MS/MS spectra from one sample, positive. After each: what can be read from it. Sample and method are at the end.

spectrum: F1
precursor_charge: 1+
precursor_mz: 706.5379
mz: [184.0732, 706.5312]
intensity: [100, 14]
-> Lipid PC 30:0 (C38H76NO8P, [M+H]+); chains and positions are not fixed. Estimated probability 0.94. Eluted at 444 s. Energy setting: 23.
Peak assignments: 184.0732 C5H15NO4P+; 706.5312 C38H77NO8P+ precursor

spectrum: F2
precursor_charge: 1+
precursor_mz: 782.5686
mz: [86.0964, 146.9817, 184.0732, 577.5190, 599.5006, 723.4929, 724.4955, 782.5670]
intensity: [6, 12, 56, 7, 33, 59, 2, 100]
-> Composition C42H82NNaO8P+; not identified further. Likely class: Glycerophospholipids. Estimated probability 0.97. Eluted at 445 s. Energy setting: 23.
Peak assignments: 86.0964 C5H12N+; 146.9817 C2H5NaO4P+; 577.5190 C37H69O4+; 599.5006 C37H68NaO4+; 723.4929 C39H73NaO8P+ (loss of C3H9N); 782.5670 C42H82NNaO8P+ precursor

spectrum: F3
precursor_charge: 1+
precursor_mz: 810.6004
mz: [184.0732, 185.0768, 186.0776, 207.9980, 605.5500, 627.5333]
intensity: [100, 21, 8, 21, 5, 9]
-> [M+H]+ of PC 38:4, C46H84NO8P (rule-based lipid annotation). Eluted at 446 s. Energy setting: 23.
Peak assignments: 184.0732 C5H15NO4P+; 605.5500 C39H73O4+; 627.5333 C41H71O4+

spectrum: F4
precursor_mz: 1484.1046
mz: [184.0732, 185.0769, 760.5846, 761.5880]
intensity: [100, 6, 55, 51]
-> No annotation. Eluted at 447 s. Energy setting: 23.

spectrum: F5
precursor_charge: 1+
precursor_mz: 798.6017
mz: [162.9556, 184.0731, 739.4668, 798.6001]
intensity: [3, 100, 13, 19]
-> Composition C45H85NO8P+; not identified further. Likely class: Glycerophospholipids. Estimated probability 1.00. Eluted at 449 s. Energy setting: 23.
Peak assignments: 184.0731 C5H15NO4P+; 798.6001 C45H85NO8P+ precursor

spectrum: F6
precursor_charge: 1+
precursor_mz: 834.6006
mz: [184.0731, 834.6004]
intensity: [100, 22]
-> Ion C48H85NO8P+, likely [M+H]+ of C48H84NO8P; structure open. Likely class: Glycerophospholipids. Estimated probability 0.91. Eluted at 450 s. Energy setting: 23.
Peak assignments: 184.0731 C5H15NO4P+; 834.6004 C48H85NO8P+ precursor

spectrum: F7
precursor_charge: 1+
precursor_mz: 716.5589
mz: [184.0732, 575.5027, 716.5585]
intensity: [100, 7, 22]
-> Ion C40H79NO7P+, likely [M+H]+ of C40H78NO7P; structure open. Likely class: Glycerophospholipids. Estimated probability 0.98. Eluted at 450 s. Energy setting: 23.
Peak assignments: 184.0732 C5H15NO4P+; 575.5027 C37H67O4+; 716.5585 C40H79NO7P+ precursor

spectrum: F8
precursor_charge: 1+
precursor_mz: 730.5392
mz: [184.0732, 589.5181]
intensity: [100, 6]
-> Composition C40H77NO8P+; not identified further. Likely class: Glycerophospholipids. Estimated probability 0.92. Eluted at 453 s. Energy setting: 23.
Peak assignments: 184.0732 C5H15NO4P+; 589.5181 C38H69O4+

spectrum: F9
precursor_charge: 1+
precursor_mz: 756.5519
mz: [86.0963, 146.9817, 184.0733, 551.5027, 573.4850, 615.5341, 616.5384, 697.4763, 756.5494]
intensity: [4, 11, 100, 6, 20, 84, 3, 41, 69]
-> Composition C42H79NO8P+; not identified further. Likely class: Glycerophospholipids. Estimated probability 0.96. Eluted at 453 s. Energy setting: 23.
Peak assignments: 86.0963 C5H12N+; 184.0733 C5H15NO4P+; 551.5027 C35H67O4+; 615.5341 C40H71O4+; 756.5494 C42H79NO8P+ precursor

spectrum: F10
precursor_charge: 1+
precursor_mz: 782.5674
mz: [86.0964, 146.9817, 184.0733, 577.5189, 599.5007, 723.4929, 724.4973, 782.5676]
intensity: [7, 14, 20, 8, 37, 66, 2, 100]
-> Lipid PC 34:1 (C42H82NO8P, [M+Na]+); chains and positions are not fixed. Estimated probability 0.94. Eluted at 455 s. Energy setting: 23.
Peak assignments: 86.0964 C5H12N+; 146.9817 C2H5NaO4P+; 577.5189 C37H69O4+; 599.5007 C37H68NaO4+; 723.4929 C39H73NaO8P+ (loss of C3H9N); 782.5676 C42H82NNaO8P+ precursor

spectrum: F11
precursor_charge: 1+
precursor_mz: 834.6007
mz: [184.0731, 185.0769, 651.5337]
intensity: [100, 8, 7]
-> PC 40:6, C48H84NO8P, [M+H]+; phosphatidylcholine by its class-specific fragments. Eluted at 456 s. Energy setting: 23.
Peak assignments: 184.0731 C5H15NO4P+

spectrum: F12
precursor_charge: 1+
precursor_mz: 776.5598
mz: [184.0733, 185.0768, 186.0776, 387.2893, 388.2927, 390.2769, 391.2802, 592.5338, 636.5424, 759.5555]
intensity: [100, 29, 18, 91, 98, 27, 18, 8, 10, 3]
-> Composition C45H79NO7P+; not identified further. Likely class: Glycerophospholipids. Estimated probability 0.96. Eluted at 458 s. Energy setting: 23.
Peak assignments: 184.0733 C5H15NO4P+; 387.2893 C25H39O3+; 390.2769 C20H41NO4P+

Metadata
Organism or sample type: Homo sapiens
Instrument: Thermo Orbitrap Exploris 240
Strain: HFF-hTERT fibroblasts
Time: 72 hours post infection
Treatment: mock infection
Material: cultured fibroblast cells
Run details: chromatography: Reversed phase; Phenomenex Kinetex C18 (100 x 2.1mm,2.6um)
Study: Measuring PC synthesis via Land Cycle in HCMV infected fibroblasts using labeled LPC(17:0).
